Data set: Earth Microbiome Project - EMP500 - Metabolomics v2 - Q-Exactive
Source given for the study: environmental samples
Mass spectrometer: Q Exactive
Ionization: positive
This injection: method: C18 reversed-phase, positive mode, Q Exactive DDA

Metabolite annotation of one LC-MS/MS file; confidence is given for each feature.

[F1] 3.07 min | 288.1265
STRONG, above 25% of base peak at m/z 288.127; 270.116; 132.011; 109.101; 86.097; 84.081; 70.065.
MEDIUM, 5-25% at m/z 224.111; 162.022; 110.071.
Ion formula C13H22NO4S+; adduct and structure open. (p = 0.99).
Annotated peaks: 70.065 C4H8N+; 84.081 C5H10N+; 86.097 C5H12N+; 109.101 C8H13+; 132.011 C4H6NO2S+; 162.022 C5H8NO3S+; 224.111 C12H18NOS+ (CH2O2 + H2O lost); 270.116 C13H20NO3S+ (H2O lost); 288.127 C13H22NO4S+ precursor

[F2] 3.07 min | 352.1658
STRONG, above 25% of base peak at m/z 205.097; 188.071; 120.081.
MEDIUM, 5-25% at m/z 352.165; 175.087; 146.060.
Level 2: H-phe-trp-oh | C20H21N3O3 | [M+H]+ | NC(Cc1ccccc1)C(=O)NC(Cc1c[nH]c2ccccc12)C(=O)O.
Annotated peaks: 120.081 C8H10N+ phenylalanine immonium; 146.060 C9H8NO+; 175.087 C10H11N2O+; 188.071 C11H10NO2+ from *C(Cc1c[nH]c2ccccc12)C(=O)O; 205.097 C11H13N2O2+ from *NC(Cc1c[nH]c2ccccc12)C(=O)O; 352.165 C20H22N3O3+ precursor

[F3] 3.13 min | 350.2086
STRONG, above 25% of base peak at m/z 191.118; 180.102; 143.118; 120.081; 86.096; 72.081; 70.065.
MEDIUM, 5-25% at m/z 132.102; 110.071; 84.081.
Ion C18H28N3O4+, likely [M+H]+ of C18H27N3O4; structure open. (p = 0.95).
Annotated peaks: 70.065 C4H8N+; 72.081 C4H10N+; 84.081 C5H10N+; 86.096 C5H12N+; 110.071 C5H8N3+; 120.081 C8H10N+; 132.102 C6H14NO2+; 143.118 C7H15N2O+; 180.102 C10H14NO2+; 191.118 C11H15N2O+

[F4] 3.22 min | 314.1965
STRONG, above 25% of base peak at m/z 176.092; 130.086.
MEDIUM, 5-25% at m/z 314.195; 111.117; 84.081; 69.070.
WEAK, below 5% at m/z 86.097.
Ion C16H28NO5+, likely [M+H]+ of C16H27NO5; structure open. Class: Carboxylic acids and derivatives. (p = 0.89).
Annotated peaks: 69.070 C5H9+; 84.081 C5H10N+; 86.097 C5H12N+; 111.117 C8H15+; 130.086 C6H12NO2+; 176.092 C7H14NO4+; 314.195 C16H28NO5+ precursor

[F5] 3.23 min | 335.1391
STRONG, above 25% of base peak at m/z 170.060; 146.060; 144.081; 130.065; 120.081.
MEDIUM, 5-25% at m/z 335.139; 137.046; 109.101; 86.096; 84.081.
Ion formula C20H19N2O3+; adduct and structure open. (p = 0.99).
Annotated peaks: 84.081 C5H10N+; 109.101 C8H13+; 120.081 C8H10N+; 130.065 C9H8N+; 144.081 C10H10N+; 146.060 C9H8NO+; 170.060 C11H8NO+; 335.139 C20H19N2O3+ precursor
Ranked candidates for C20H20N2O4 [M+H-H2O]+: O=C(O)C(Cc1ccccc1)NC(Cc1c[nH]c2ccccc12)C(=O)O 0.09; O=C(NC(Cc1ccccc1)C(=O)O)C(O)Cc1c[nH]c2ccccc12 (in silico) 0.06; not listed 0.85

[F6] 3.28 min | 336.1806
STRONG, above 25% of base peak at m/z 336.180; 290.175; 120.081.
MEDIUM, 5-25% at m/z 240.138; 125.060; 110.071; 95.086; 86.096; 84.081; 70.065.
Ion C18H26NO5+, likely [M+H]+ of C18H25NO5; structure open. (p = 0.72).
Annotated peaks: 70.065 C4H8N+; 84.081 C5H10N+; 86.096 C5H12N+; 95.086 C7H11+; 120.081 C8H10N+; 125.060 C7H9O2+; 240.138 C16H18NO+ (C2H8O4 lost); 290.175 C17H24NO3+ (CH2O2 lost); 336.180 C18H26NO5+ precursor

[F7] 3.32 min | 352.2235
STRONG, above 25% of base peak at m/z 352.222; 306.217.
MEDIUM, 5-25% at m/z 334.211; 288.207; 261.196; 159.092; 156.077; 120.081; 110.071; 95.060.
Ion C18H30N3O4+, likely [M+H]+ of C18H29N3O4; structure open. (p = 0.81).
Annotated peaks: 95.060 C5H7N2+; 110.071 C5H8N3+; 120.081 C8H10N+; 156.077 C6H10N3O2+; 159.092 C10H11N2+; 261.196 C16H25N2O+ (C2H5NO3 lost); 288.207 C17H26N3O+ (CH2O2 + H2O lost); 306.217 C17H28N3O2+ (CH2O2 lost); 352.222 C18H30N3O4+ precursor
Ranked candidates for C18H29N3O4 [M+H]+: CCCCCC(=O)CCCCCC(=O)NC(Cc1cnc[nH]1)C(=O)O (in silico) 0.07; not listed 0.93

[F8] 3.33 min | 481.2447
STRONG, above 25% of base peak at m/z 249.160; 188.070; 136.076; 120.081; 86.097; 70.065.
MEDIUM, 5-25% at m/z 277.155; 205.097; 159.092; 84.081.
Ion C26H33N4O5+, likely [M+H]+ of C26H32N4O5; structure open. Class: Polypeptides. (p = 0.98).
Annotated peaks: 70.065 C4H8N+; 84.081 C5H10N+; 86.097 C5H12N+; 120.081 C8H10N+; 136.076 C8H10NO+; 159.092 C10H11N2+; 188.070 C11H10NO2+; 205.097 C11H13N2O2+; 249.160 C14H21N2O2+; 277.155 C15H21N2O3+
Ranked candidates for C26H32N4O5 [M+H]+: CCC(C)C(NC(=O)C(N)Cc1ccc(O)cc1)C(=O)NC(Cc1c[nH]c2ccccc12)C(=O)O 0.49; CC(C)CC(NC(=O)C(N)Cc1ccc(O)cc1)C(=O)NC(Cc1c[nH]c2ccccc12)C(=O)O 0.06; not listed 0.45
